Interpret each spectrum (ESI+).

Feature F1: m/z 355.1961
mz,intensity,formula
73.029,89,C3H5O2+
87.044,4,C4H7O2+
89.060,100,C4H9O2+
107.070,3,
133.086,51,
177.112,10,C8H17O4+
205.107,3,
283.174,3,
308.898,5,
327.201,5,C14H31O8+ loss of CO
Annotation?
Ion C15H31O9+, likely [M+H]+ of C15H30O9; structure open. Likely class: Carboxylic acids and derivatives. Estimated probability 0.98. Retention 1.9 min.
Candidates for C15H30O9 [M+H]+, with the chance of each: O=COCCOCCOCCOCCOCCOCCOCCO (in silico) 0.22; not listed 0.78

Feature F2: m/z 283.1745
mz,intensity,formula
73.029,13,
87.044,7,C4H7O2+
89.060,100,C4H9O2+
107.070,2,
133.086,48,
177.112,8,C8H17O4+
195.122,2,C8H19O5+ loss of C4H8O2
239.149,16,C10H23O6+ loss of C2H4O
283.175,5,C12H27O7+ precursor
Annotation?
[M+H]+ of Hexaethylene glycol (C12H26O7); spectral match. OCCOCCOCCOCCOCCOCCO. Retention 1.9 min.

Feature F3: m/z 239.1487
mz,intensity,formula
73.029,14,C3H5O2+
87.044,3,
89.060,100,C4H9O2+
90.063,2,
105.033,3,
107.070,3,
133.086,40,
151.097,3,
163.075,2,
177.112,5,C8H17O4+ loss of C2H6O2
195.123,9,C8H19O5+ loss of C2H4O
239.148,5,C10H23O6+ precursor
Which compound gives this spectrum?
Composition C10H23O6+; not identified further. Likely class: Organooxygen compounds. May be an in-source fragment. Estimated probability 1.00. Retention 1.8 min.

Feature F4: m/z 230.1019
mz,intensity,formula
57.034,5,C3H5O+
69.034,5,C4H5O+
98.060,8,C5H8NO+
99.044,9,C5H7O2+
104.071,37,C4H10NO2+
108.876,2,
126.055,10,C6H8NO2+
132.066,11,C5H10NO3+ loss of C5H6O2
148.087,9,
149.071,4,
174.075,2,C7H12NO4+ loss of C3H4O
184.098,5,C9H14NO3+ loss of CH2O2
189.114,6,
200.092,10,C9H14NO4+ loss of CH2O
202.108,10,C9H16NO4+ loss of CO
212.092,22,C10H14NO4+ loss of H2O
214.939,3,
230.103,100,C10H16NO5+ precursor
Identity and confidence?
Composition C10H16NO5+; not identified further. Estimated probability 0.99. Retention 1.8 min.

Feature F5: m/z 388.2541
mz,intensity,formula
80.948,2,
82.945,2,
87.044,5,C4H7O2+
89.060,100,C4H9O2+
90.063,2,
133.086,60,
177.112,16,C8H17O4+
221.138,2,
283.175,3,
371.228,17,C16H35O9+ loss of NH3
What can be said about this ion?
Best structure, with high confidence: Octaethylene glycol, OCCOCCOCCOCCOCCOCCOCCOCCO (C16H34O9, [M+NH4]+). Likely class: Organooxygen compounds. Estimated probability 0.90. Retention 2.0 min.
Candidates for C16H34O9 [M+NH4]+, with the chance of each: Octaethylene glycol, OCCOCCOCCOCCOCCOCCOCCOCCO 0.90; not listed 0.10

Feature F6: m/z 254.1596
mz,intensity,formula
59.050,3,
73.029,4,C3H5O2+
80.948,7,
87.044,100,C4H7O2+
88.047,2,
89.060,5,C4H9O2+
131.034,2,
131.070,16,C6H11O3+
151.097,4,
175.097,2,
195.138,3,
219.123,12,C10H19O5+ loss of H2O + NH3
What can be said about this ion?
Ion C10H24NO6+, likely [M+NH4]+ of C10H20O6; structure open. Estimated probability 0.98. Retention 2.0 min.

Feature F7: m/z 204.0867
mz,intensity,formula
60.045,58,C2H6NO+
61.029,5,C2H5O2+
68.050,21,C4H6N+
73.029,9,C3H5O2+
84.044,29,C4H6NO+
85.028,10,C4H5O2+
96.044,75,C5H6NO+
97.028,54,C5H5O2+
98.060,5,C5H8NO+
99.044,5,C5H7O2+
110.060,14,C6H8NO+ loss of C2H6O4
113.964,19,
114.055,100,C5H8NO2+ loss of C3H6O3
122.060,4,
126.055,59,C6H8NO2+ loss of C2H6O3
127.039,8,C6H7O3+ loss of C2H7NO2
131.974,9,
138.055,24,C7H8NO2+ loss of CH6O3
144.065,12,C6H10NO3+ loss of C2H4O2
145.050,7,C6H9O4+ loss of C2H5NO
150.055,4,C8H8NO2+ loss of 3 H2O
156.066,10,C7H10NO3+ loss of CH4O2
162.043,5,
168.066,21,C8H10NO3+ loss of 2 H2O
186.076,13,C8H12NO4+ loss of H2O
204.087,91,C8H14NO5+ precursor
What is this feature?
Composition C8H14NO5+; not identified further. Likely class: Organooxygen compounds. Estimated probability 1.00. Retention 1.9 min.

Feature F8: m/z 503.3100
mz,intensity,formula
73.029,19,
80.948,5,
87.044,11,C4H7O2+
89.060,100,C4H9O2+
131.070,2,C6H11O3+
133.086,59,
177.112,12,C8H17O4+
Which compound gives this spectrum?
C22H46O12, seen as [M+H]+. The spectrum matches undecaethylene glycol, C(COCCO)OCCOCCOCCOCCOCCOCCOCCOCCOCCO (MSI level 2). Belongs to Organooxygen compounds. Retention 1.8 min.

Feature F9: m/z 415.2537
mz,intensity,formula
73.029,6,
87.044,6,C4H7O2+
89.060,100,C4H9O2+
107.070,2,C4H11O3+
133.086,56,
177.112,12,C8H17O4+
371.228,2,C16H35O9+ loss of C2H4O
What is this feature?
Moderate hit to Nonaethylene glycol, OCCOCCOCCOCCOCCOCCOCCOCCOCCO; C18H38O10 as [M+H]+. The formula is firmer than the structure. Retention 1.8 min.

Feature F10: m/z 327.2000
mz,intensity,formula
73.029,14,C3H5O2+
80.948,3,
87.044,5,C4H7O2+
89.060,100,C4H9O2+
133.086,55,
177.112,12,C8H17O4+
239.149,2,
283.175,10,C12H27O7+ loss of C2H4O
327.201,5,C14H31O8+ precursor
What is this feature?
Best structure, with high confidence: heptaethylene glycol, OCCOCCOCCOCCOCCOCCOCCO (C14H30O8, [M+H]+). Likely class: Organooxygen compounds. Estimated probability 0.99. Retention 1.9 min.
Candidates for C14H30O8 [M+H]+, with the chance of each: heptaethylene glycol, OCCOCCOCCOCCOCCOCCOCCO 0.99; not listed 0.01

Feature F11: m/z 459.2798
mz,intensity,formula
73.029,11,C3H5O2+
87.044,9,C4H7O2+
89.060,100,C4H9O2+
107.070,2,
131.070,3,
133.086,52,
177.112,11,C8H17O4+
447.346,3,
Annotation?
Best structure, with high confidence: decaethylene glycol, OCCOCCOCCOCCOCCOCCOCCOCCOCCOCCO (C20H42O11, [M+H]+). Likely class: Organooxygen compounds. Estimated probability 0.92. Retention 1.9 min.
Candidates for C20H42O11 [M+H]+, with the chance of each: decaethylene glycol, OCCOCCOCCOCCOCCOCCOCCOCCOCCOCCO 0.92; not listed 0.08

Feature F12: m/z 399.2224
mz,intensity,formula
71.086,5,C5H11+
73.029,95,C3H5O2+
80.948,4,
89.060,100,C4H9O2+
117.054,3,
133.086,51,
147.065,3,
177.112,11,C8H17O4+
327.203,3,
What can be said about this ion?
Ion C17H35O10+, likely [M+H]+ of C17H34O10; structure open. Estimated probability 0.93. Retention 1.9 min.
Candidates for C17H34O10 [M+H]+, with the chance of each: O=COCCOCCOCCOCCOCCOCCOCCOCCO (in silico) 0.17; O=C(O)CCOCCOCCOCCOCCOCCOCCOCCO 0.15; not listed 0.68

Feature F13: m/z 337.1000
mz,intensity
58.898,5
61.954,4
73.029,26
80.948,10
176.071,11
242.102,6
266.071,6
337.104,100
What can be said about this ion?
Not annotated. Retention 1.8 min.

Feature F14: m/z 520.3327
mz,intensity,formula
80.948,4,
87.044,10,C4H7O2+
89.060,100,C4H9O2+
133.086,58,
177.112,17,C8H17O4+
211.757,2,
327.199,2,
427.821,2,
447.355,2,
503.307,3,C22H47O12+ loss of NH3
Annotation?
C22H46O12, seen as [M+NH4]+. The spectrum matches undecaethylene glycol, OCCOCCOCCOCCOCCOCCOCCOCCOCCOCCOCCO (MSI level 2). Retention 2.0 min.

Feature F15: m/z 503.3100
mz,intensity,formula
73.029,19,
80.948,6,
87.044,11,C4H7O2+
89.060,100,C4H9O2+
107.071,2,C4H11O3+
133.086,55,
177.111,9,C8H17O4+
What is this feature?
[M+H]+ of undecaethylene glycol (C22H46O12); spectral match. OCCOCCOCCOCCOCCOCCOCCOCCOCCOCCOCCO. Retention 2.0 min.

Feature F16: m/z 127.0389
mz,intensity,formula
69.034,5,C4H5O+ loss of C2H2O2
81.034,37,C5H5O+ loss of CH2O2
84.960,2,
109.028,100,C6H5O2+ loss of H2O
110.032,4,
127.039,14,C6H7O3+ precursor
Best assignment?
Composition C6H7O3+; not identified further. Estimated probability 1.00. Retention 2.0 min.

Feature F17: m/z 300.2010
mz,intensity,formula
87.044,8,C4H7O2+
88.048,2,
89.060,100,C4H9O2+
100.076,2,
107.070,2,
133.086,56,
177.112,18,
195.123,3,
239.149,2,
282.279,11,
283.175,40,C12H27O7+ loss of NH3
What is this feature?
Best structure, with high confidence: Hexaethylene glycol, OCCOCCOCCOCCOCCOCCO (C12H26O7, [M+NH4]+). Estimated probability 0.94. Retention 2.0 min.
Candidates for C12H26O7 [M+NH4]+, with the chance of each: Hexaethylene glycol, OCCOCCOCCOCCOCCOCCO 0.94; not listed 0.06

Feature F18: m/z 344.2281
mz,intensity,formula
87.044,4,C4H7O2+
89.060,100,C4H9O2+
105.034,3,
133.086,58,
163.075,3,
177.112,15,C8H17O4+
239.149,3,
283.174,2,
327.201,26,C14H31O8+ loss of NH3
Best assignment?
Best structure, with high confidence: heptaethylene glycol, OCCOCCOCCOCCOCCOCCOCCO (C14H30O8, [M+NH4]+). Estimated probability 0.96. Retention 2.0 min.
Candidates for C14H30O8 [M+NH4]+, with the chance of each: heptaethylene glycol, OCCOCCOCCOCCOCCOCCOCCO 0.96; not listed 0.04

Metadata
Mass spectrometer: Q Exactive
This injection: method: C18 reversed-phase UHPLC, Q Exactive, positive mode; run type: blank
Data set: EMP 500 Metabolomics
Keywords: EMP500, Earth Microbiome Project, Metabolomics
